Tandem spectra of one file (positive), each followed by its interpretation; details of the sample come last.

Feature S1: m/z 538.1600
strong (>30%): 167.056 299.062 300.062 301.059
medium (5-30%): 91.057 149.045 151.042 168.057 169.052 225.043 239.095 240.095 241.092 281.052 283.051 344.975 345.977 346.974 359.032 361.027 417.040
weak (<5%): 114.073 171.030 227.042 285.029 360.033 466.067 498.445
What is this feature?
Unknown. RT 1449 s.

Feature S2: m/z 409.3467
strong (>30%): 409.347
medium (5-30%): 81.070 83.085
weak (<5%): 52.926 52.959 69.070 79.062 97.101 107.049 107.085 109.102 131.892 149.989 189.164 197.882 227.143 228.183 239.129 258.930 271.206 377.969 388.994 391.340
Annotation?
The ion is C29H45O+. Likely class: Steroids and steroid derivatives. RT 1466 s.
Annotated peaks: 409.347: C29H45O+ (precursor); 271.206: C19H27O+; 227.143: C16H19O+; 189.164: C14H21+; 109.102: C8H13+; 107.085: C8H11+; 107.049: C7H7O+; 97.101: C7H13+; 83.085: C6H11+; 81.070: C6H9+; 69.070: C5H9+

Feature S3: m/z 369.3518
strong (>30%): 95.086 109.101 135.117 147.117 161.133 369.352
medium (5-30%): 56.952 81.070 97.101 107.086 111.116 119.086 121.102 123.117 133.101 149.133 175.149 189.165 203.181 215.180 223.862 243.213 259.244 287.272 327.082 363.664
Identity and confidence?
The ion is C27H45+. RT 1469 s.
Annotated peaks: 369.352: C27H45+ (precursor); 215.180: C16H23+; 189.165: C14H21+; 175.149: C13H19+; 161.133: C12H17+; 149.133: C11H17+; 147.117: C11H15+; 135.117: C10H15+; 133.101: C10H13+; 123.117: C9H15+; 121.102: C9H13+; 119.086: C9H11+; 111.116: C8H15+; 109.101: C8H13+; 107.086: C8H11+; 97.101: C7H13+; 95.086: C7H11+; 81.070: C6H9+

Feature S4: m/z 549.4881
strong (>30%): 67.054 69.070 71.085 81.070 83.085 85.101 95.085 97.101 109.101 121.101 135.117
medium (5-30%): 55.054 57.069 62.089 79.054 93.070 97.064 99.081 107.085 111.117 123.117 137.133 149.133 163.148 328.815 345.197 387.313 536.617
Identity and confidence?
The ion is C35H65O4+. RT 1492 s.
Annotated peaks: 163.148: C12H19+; 149.133: C11H17+; 137.133: C10H17+; 135.117: C10H15+; 123.117: C9H15+; 121.101: C9H13+; 111.117: C8H15+; 109.101: C8H13+; 107.085: C8H11+; 99.081: C6H11O+; 97.101: C7H13+; 97.064: C6H9O+; 95.085: C7H11+; 93.070: C7H9+; 85.101: C6H13+; 83.085: C6H11+; 81.070: C6H9+; 79.054: C6H7+; 71.085: C5H11+; 69.070: C5H9+; 67.054: C5H7+; 57.069: C4H9+; 55.054: C4H7+

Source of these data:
Source given for the study: environmental samples
Instrument: Q Exactive
Preparation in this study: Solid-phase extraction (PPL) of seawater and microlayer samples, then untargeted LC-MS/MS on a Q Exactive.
Material: total organic matter
Extract: solid-phase extraction (PPL)
Setting: seaspray mesocosm
Title: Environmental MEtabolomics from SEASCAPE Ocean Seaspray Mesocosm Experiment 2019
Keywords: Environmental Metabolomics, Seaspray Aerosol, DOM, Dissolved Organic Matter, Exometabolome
